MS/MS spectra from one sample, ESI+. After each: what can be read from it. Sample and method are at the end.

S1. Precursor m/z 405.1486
84.0444;43 C4H6NO+
102.0549;100 C4H8NO2+
111.0440;22 C6H7O2+
128.0704;19 C6H10NO2+
129.0656;17 C5H9N2O2+
130.0498;13 C5H8NO3+
146.0812;38 C6H12NO3+
223.0750;73 C15H11O2+
225.0706;53
232.0809;19 C9H14NO6+
239.1011;13
243.0349;83 C6H11O10+
257.1124;24 C11H17N2O5+
387.1376;20
What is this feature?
Ion formula C16H25N2O10+; adduct and structure open. It comes off at 115 s.

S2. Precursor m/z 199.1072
72.0808;28 C4H10N+
74.0964;17 C4H12N+
100.0757;4 C5H10NO+ (C4H5NO2 lost)
106.9920;7
125.0026;13
128.9509;7
151.0866;10 C8H11N2O+ (CH4O2 lost)
153.1023;5 C8H13N2O+ (CH2O2 lost)
158.0025;11
163.0867;47 C9H11N2O+ (2 H2O lost)
171.1132;6 C8H15N2O2+ (CO lost)
176.0135;4
181.0971;59 C9H13N2O2+ (H2O lost)
199.1078;100 C9H15N2O3+ precursor
Identity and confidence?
C9H15N2O3+; most likely C9H14N2O3 as [M+H]+. No structure assigned. It comes off at 126 s.
Chance of each structure for C9H14N2O3 [M+H]+: 2-Methyl-3-(2',3',4'-trihydroxybutyl)pyrazine, Cc1nccnc1CC(O)C(O)CO (29%); OCCc1cnc(CCO)c(CO)n1 (in silico) (4%); something else (67%)

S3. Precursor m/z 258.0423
178.0319;17 C9H8NOS+ (CH4O4 lost)
193.0185;4
194.0270;4
222.0216;100 C10H8NO3S+ (2 H2O lost)
240.0302;13
240.0506;4
258.0405;8 C10H12NO5S+ precursor
Which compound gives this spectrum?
C10H12NO5S+; most likely C10H11NO5S as [M+H]+. No structure assigned. It comes off at 128 s.

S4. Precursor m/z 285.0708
85.0282;3
98.0601;22 C5H8NO+
100.0758;7 C5H10NO+
138.0184;12 C6H4NO3+
152.0569;4
164.9846;9
168.0651;3
244.9509;8
249.0417;11
267.0611;61 C11H11N2O6+ (H2O lost)
268.0449;100 C11H10NO7+ (NH3 lost)
Annotation?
C11H13N2O7+; most likely C11H12N2O7 as [M+H]+. No structure assigned. It comes off at 134 s.

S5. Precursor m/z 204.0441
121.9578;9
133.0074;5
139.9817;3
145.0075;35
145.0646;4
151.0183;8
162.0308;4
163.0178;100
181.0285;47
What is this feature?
No confident match or formula. It comes off at 163 s.

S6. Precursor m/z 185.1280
55.0546;8 C4H7+
83.0854;19 C6H11+
126.0912;100 C7H12NO+ (C2H5NO lost)
168.1018;8 C9H14NO2+ (NH3 lost)
185.1284;35 C9H17N2O2+ precursor
Which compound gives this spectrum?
Ion formula C9H17N2O2+; adduct and structure open. It comes off at 179 s.

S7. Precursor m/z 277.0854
135.0232;6
153.0333;4
177.0699;11 C14H9+
193.0757;5
203.0481;9
203.0852;8 C16H11+ (C2H2O3 lost)
204.0623;3
215.0857;24 C17H11+ (CH2O3 lost)
221.0596;100 C15H9O2+ (C3H4O lost)
229.0648;37 C17H9O+ (CH4O2 lost)
235.1683;6
247.0764;5
259.0752;11 C18H11O2+ (H2O lost)
277.0856;46 C18H13O3+ precursor
Best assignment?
Level 4: C18H13O3+. It comes off at 183 s.

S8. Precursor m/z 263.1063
69.0702;4
97.0649;4
129.0544;4
135.0234;12
149.0123;5
153.0332;5
171.1019;8
189.0700;11 C15H9+ (C3H6O2 lost)
207.0806;100 C15H11O+ (C3H4O lost)
219.0807;3
227.0860;4
233.0963;29 C17H13O+ (CH2O lost)
245.0961;55 C18H13O+ (H2O lost)
263.1069;47 C18H15O2+ precursor
What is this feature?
Formula only (level 4): ion C18H15O2+; adduct uncertain. It comes off at 186 s.

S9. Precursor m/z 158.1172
55.0546;4 C4H7+
56.9651;3
58.0654;2 C3H8N+
69.0699;7 C5H9+ (C3H7NO2 lost)
95.0855;1 C7H11+ (CH5NO2 lost)
97.0076;2
97.0647;31 C6H9O+ (C2H7NO lost)
97.1012;8 C7H13+ (CH3NO2 lost)
106.9919;4
116.0898;2
125.0024;8
135.0231;5
140.1066;3 C8H14NO+ (H2O lost)
158.1175;100 C8H16NO2+ precursor
What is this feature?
Ion formula C8H16NO2+; adduct and structure open. It comes off at 189 s.

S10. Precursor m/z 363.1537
136.0757;3
152.0705;20 C8H10NO2+
166.0862;35 C9H12NO2+
194.0810;100 C10H12NO3+
275.1385;12 C15H19N2O3+ (C3H4O3 lost)
303.1323;12
317.1479;3
345.1415;5
Best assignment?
Tentative composition C18H23N2O6+. It comes off at 201 s.

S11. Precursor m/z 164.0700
82.0137;8
100.0242;32
105.0334;3
115.0865;9
118.0348;10
121.9578;4
123.0399;3
123.9547;3
136.0756;100 C8H10NO+ (CO lost)
149.0121;5
164.0704;43 C9H10NO2+ precursor
What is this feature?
Ion formula C9H10NO2+; adduct and structure open. This ion alone may not settle the call. It comes off at 204 s.

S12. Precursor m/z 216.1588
55.0546;5 C4H7+
83.0855;16 C6H11+
95.0854;12 C7H11+
97.0647;28 C6H9O+
123.0804;9 C8H11O+ (C3H11NO2 lost)
126.0913;39 C7H12NO+ (C4H10O2 lost)
133.9268;20
137.1324;7 C10H17+ (CH5NO3 lost)
151.9375;39
152.1435;8 C10H18N+ (CH2O2 + H2O lost)
180.1382;63 C11H18NO+ (2 H2O lost)
193.0764;10
198.1485;16 C11H20NO2+ (H2O lost)
216.1592;100 C11H22NO3+ precursor
Annotation?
Ion formula C11H22NO3+; adduct and structure open. It comes off at 204 s.

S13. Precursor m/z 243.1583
81.0699;4
95.0854;12 C7H11+
105.0697;8 C8H9+
107.0856;5 C8H11+
119.0855;23 C9H11+
121.1011;19 C9H13+
161.1324;100 C12H17+ (CH6O4 lost)
163.1478;6 C12H19+ (CH4O4 lost)
179.1429;43 C12H19O+ (CH2O2 + H2O lost)
189.1274;8 C13H17O+ (3 H2O lost)
207.1378;15 C13H19O2+ (2 H2O lost)
225.1482;23 C13H21O3+ (H2O lost)
Which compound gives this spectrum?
C13H23O4+; most likely C13H22O4 as [M+H]+. No structure assigned. It comes off at 221 s.

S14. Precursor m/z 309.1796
55.0545;8 C4H7+
83.0854;19 C6H11+
126.0912;100 C7H12NO+
166.0861;29 C9H12NO2+
291.1697;29 C16H23N2O3+ (H2O lost)
Annotation?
Formula only (level 4): C16H24N2O4, [M+H]+. It comes off at 226 s.

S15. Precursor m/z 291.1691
55.0546;21 C4H7+
83.0855;42 C6H11+
126.0913;100 C7H12NO+
138.0911;4 C8H12NO+
149.0124;6
166.0862;36 C9H12NO2+
177.0068;7
291.1692;6 C16H23N2O3+ precursor
Which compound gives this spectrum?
Tentative composition C16H23N2O3+. May be an in-source fragment of S14. It comes off at 227 s.

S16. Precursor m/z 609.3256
180.1019;11 C10H14NO2+
301.1535;5 C17H21N2O3+
325.1541;6 C19H21N2O3+
342.1581;9
343.1649;92 C19H23N2O4+
344.1728;100 C19H24N2O4+•
345.1801;12 C19H25N2O4+
359.1597;5 C19H23N2O5+
466.2319;36 C26H32N3O5+
467.2411;89
468.2483;5 C26H34N3O5+
484.2431;26 C26H34N3O6+
485.2505;20 C26H35N3O6+•
609.3271;13 C33H45N4O7+ precursor
Annotation?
Ion formula C33H45N4O7+; adduct and structure open. Class: Tetrapyrroles and derivatives. It comes off at 229 s.

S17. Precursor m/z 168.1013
57.0337;4
75.0439;3
84.9597;17
108.0807;100 C7H10N+ (C2H4O2 lost)
126.9719;4
140.9511;3
150.0911;7 C9H12NO+ (H2O lost)
168.1017;32 C9H14NO2+ precursor
What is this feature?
C9H14NO2+; most likely C9H13NO2 as [M+H]+. No structure assigned. It comes off at 238 s.

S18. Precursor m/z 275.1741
83.0854;6 C6H11+
108.0808;10 C7H10N+
124.0756;4 C7H10NO+
126.0912;18 C7H12NO+
138.0913;9 C8H12NO+
150.0913;95 C9H12NO+
151.0992;12 C9H13NO+•
216.1383;16 C14H18NO+ (C2H5NO lost)
228.1239;6
230.1530;4 C15H20NO+ (CH3NO lost)
233.1644;9 C14H21N2O+ (C2H2O lost)
257.1647;24 C16H21N2O+ (H2O lost)
258.1484;12 C16H20NO2+ (NH3 lost)
275.1748;100 C16H23N2O2+ precursor
Which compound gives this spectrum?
Ion formula C16H23N2O2+; adduct and structure open. It comes off at 250 s.

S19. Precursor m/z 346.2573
282.2422;18 C17H32NO2+ (CH2O2 + H2O lost)
300.2528;100 C17H34NO3+ (CH2O2 lost)
328.2475;4 C18H34NO4+ (H2O lost)
346.2582;12 C18H36NO5+ precursor
Identity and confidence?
Ion formula C18H36NO5+; adduct and structure open. Class: Carboxylic acids and derivatives. It comes off at 265 s.

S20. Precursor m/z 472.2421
83.0853;4
126.0912;11 C7H12NO+
180.1016;17 C10H14NO2+
269.1282;13 C16H17N2O2+
287.1385;44 C16H19N2O3+
302.1362;4
311.1397;4
329.1488;34 C18H21N2O4+
330.1327;16 C18H20NO5+
346.1509;5
347.1595;100 C18H23N2O5+
394.2117;4
412.2224;28 C23H30N3O4+ (C2H4O2 lost)
472.2433;46 C25H34N3O6+ precursor
What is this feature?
C25H34N3O6+; most likely C25H33N3O6 as [M+H]+. No structure assigned. Class: Tetrapyrroles and derivatives. It comes off at 267 s.

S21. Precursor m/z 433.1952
81.0699;9 C6H9+
109.1011;11 C8H13+
138.0913;10 C8H12NO+
166.0862;52 C9H12NO2+
206.0813;19 C11H12NO3+
231.1744;9 C16H23O+
248.0911;25 C13H14NO4+
266.1021;100 C13H16NO5+
290.1021;17 C15H16NO5+
294.0967;13 C14H16NO6+
308.1133;10 C15H18NO6+
370.1640;10 C21H24NO5+ (CH5NO2 lost)
388.1754;15 C21H26NO6+ (CH3NO lost)
416.1710;9 C22H26NO7+ (NH3 lost)
Annotation?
Ion formula C22H29N2O7+; adduct and structure open. It comes off at 269 s.

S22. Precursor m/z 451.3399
81.0698;26 C6H9+
85.0649;37 C5H9O+
95.0855;30 C7H11+
109.1011;47 C8H13+
125.0963;72 C8H13O+
213.1634;28 C16H21+
231.1749;41 C16H23O+
269.1900;24
271.2054;44
287.2002;32
379.2978;55
397.3090;100 C27H41O2+ (3 H2O lost)
415.3211;46 C27H43O3+ (2 H2O lost)
433.3305;58 C27H45O4+ (H2O lost)
Identity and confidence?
Ion formula C27H47O5+; adduct and structure open. Class: Steroids and steroid derivatives. It comes off at 274 s.

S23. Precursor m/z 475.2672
109.0648;21 C7H9O+
109.1010;6 C8H13+
137.0597;5 C8H9O2+
143.0854;4
145.1011;5 C11H13+
173.0962;4 C12H13O+
180.1018;7
183.1170;4
239.1791;8 C18H23+
249.1643;15 C19H21+
267.1739;36 C19H23O+
285.1844;100 C19H25O2+
303.1949;9 C19H27O3+
379.1317;8
What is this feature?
Tentative composition C27H39O7+. It comes off at 280 s.

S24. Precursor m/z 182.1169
116.9718;3
122.0963;100 C8H12N+ (C2H4O2 lost)
164.1069;14 C10H14NO+ (H2O lost)
182.1175;79 C10H16NO2+ precursor
What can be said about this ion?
Ion formula C10H16NO2+; adduct and structure open. It comes off at 280 s.

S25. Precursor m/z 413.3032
81.0699;22
95.0854;31 C7H11+
101.0597;25
109.1013;23 C8H13+
113.0960;68
121.1009;23 C9H13+
147.1165;25 C11H15+
159.1166;28 C12H15+
187.1480;22 C14H19+
199.1481;22 C15H19+
213.1637;42 C16H21+
241.1949;28 C18H25+
255.2103;94 C19H27+
413.3044;100 C27H41O3+ precursor
Annotation?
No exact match. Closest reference: a known compound, CC(C=CC(=O)O)C1CCC2C3C(O)CC4CC(O)CCC4(C)C3CCC12C ([M+H-2H2O]+ 355.2632), shifted by +58.0419 (+C3H6O). That gives C27H41O3+. The formula is firmer than the structure. It comes off at 283 s.

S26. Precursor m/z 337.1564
126.0912;6 C7H12NO+
168.1016;8 C9H14NO2+
170.0633;8 C8H12NOS+
180.1009;10 C10H14NO2+
198.0577;6 C9H12NO2S+
243.1487;7 C15H19N2O+ (C2H6O2S lost)
273.1009;9
275.1390;6 C15H19N2O3+ (C2H6S lost)
291.1114;13
292.1372;13 C16H22NO2S+ (CH3NO lost)
303.1703;29 C17H23N2O3+ (H2S lost)
304.1777;100 C17H24N2O3+•
320.1312;19 C17H22NO3S+ (NH3 lost)
337.1584;21 C17H25N2O3S+ precursor
Which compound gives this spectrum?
Level 4: C17H24N2O3S | [M+H]+. It comes off at 285 s.

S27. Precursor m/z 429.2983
95.0854;18 C7H11+
169.1011;20 C13H13+
251.1792;45 C19H23+
267.1740;19 C19H23O+
269.1897;38 C19H25O+
285.1845;37 C19H25O2+
287.1999;38 C19H27O2+
311.2003;14
365.2820;15
375.2669;30 C27H35O+ (3 H2O lost)
383.2934;19
393.2782;100 C27H37O2+ (2 H2O lost)
411.2890;59 C27H39O3+ (H2O lost)
429.3003;40 C27H41O4+ precursor
Best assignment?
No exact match. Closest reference: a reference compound, CC(CCCC(C)C1CCC2C3C(O)CC4CC(O)C(O)CC4(C)C3CC(O)C12C)C(=O)O ([M+H-2H2O]+ 431.3156), shifted by -2.0157 (-H2). That gives C27H41O4+. Treat the relationship as a lead only. It comes off at 290 s.

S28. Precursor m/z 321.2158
126.0913;8 C7H12NO+
136.1120;19 C9H14N+
178.1225;6 C11H16NO+
196.1330;100 C11H18NO2+
261.1957;20 C16H25N2O+ (C2H4O2 lost)
Best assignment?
Tentative composition C18H29N2O3+. It comes off at 293 s.

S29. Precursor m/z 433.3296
81.0699;51
85.0647;20
95.0853;32 C7H11+
109.0650;23
109.1013;33 C8H13+
121.1011;21 C9H13+
147.1165;21 C11H15+
161.1326;18 C12H17+
199.1483;23 C15H19+
213.1637;22 C16H21+
253.1945;19
271.2053;26 C19H27O+
379.2987;100 C27H39O+ (3 H2O lost)
397.3102;65 C27H41O2+ (2 H2O lost)
Which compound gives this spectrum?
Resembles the [M+H-H2O]+ spectrum of 5beta-Bufol (CC(CCCC(C)(O)CO)C1CCC2C3C(O)CC4CC(O)CCC4(C)C3CC(O)C12C, m/z 435.3469); the precursor differs by -H2. Ion formula C27H45O4+. Treat the relationship as a lead only. It comes off at 295 s.

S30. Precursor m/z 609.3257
136.1118;5 C9H14N+
166.0866;7 C9H12NO2+
180.1017;52 C10H14NO2+
287.1383;22 C16H19N2O3+
301.1541;100 C17H21N2O3+
302.1574;12
303.1671;4
305.1495;14 C16H21N2O4+
345.1449;5 C18H21N2O5+
What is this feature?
C33H45N4O7+; most likely C33H44N4O7 as [M+H]+. No structure assigned. Class: Tetrapyrroles and derivatives. It comes off at 299 s.
Chance of each structure for C33H44N4O7 [M+H]+: C=CC1=C(C)C(Cc2[nH]c(Cc3[nH]c(CC4NC(=O)C(C)C4CCO)c(C)c3CCC(=O)O)c(CCC(=O)O)c2C)NC1=O (12%); something else (88%)

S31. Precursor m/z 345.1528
55.0546;4
83.0493;4
83.0855;5 C6H11+
111.0441;15 C6H7O2+
127.0755;4 C7H11O2+
129.0546;6 C6H9O3+
155.0702;100 C8H11O3+
173.0808;78 C8H13O4+
217.1068;33 C10H17O5+
325.1577;4
345.1556;15 C16H25O8+ precursor
Best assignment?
Ion formula C16H25O8+; adduct and structure open. It comes off at 308 s.

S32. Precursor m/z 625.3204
126.0914;9 C7H12NO+
289.1537;20 C16H21N2O3+
301.1537;22 C17H21N2O3+
303.1686;12
328.1662;10 C18H22N3O3+
329.1733;38
414.1773;32 C22H26N2O6+•
415.1815;11
422.2069;35 C24H28N3O4+
429.1883;12 C22H27N3O6+•
464.2180;100 C26H30N3O5+
482.2271;74 C26H32N3O6+
500.2388;43 C26H34N3O7+
589.2985;22
Annotation?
C33H45N4O8+; most likely C33H44N4O8 as [M+H]+. No structure assigned. Class: Tetrapyrroles and derivatives. It comes off at 314 s.

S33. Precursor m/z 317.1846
162.0911;5 C10H12NO+
180.1018;15 C10H14NO2+
244.1566;5
257.1645;100 C16H21N2O+ (C2H4O2 lost)
281.1637;4
288.1472;5
299.1748;7 C18H23N2O2+ (H2O lost)
301.1544;5 C17H21N2O3+ (CH4 lost)
317.1855;88 C18H25N2O3+ precursor
Best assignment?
C18H25N2O3+; most likely C18H24N2O3 as [M+H]+. No structure assigned. Class: Tetrapyrroles and derivatives. It comes off at 319 s.

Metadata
Source: Ceratotherium simum
MS platform: Q Exactive
Sample: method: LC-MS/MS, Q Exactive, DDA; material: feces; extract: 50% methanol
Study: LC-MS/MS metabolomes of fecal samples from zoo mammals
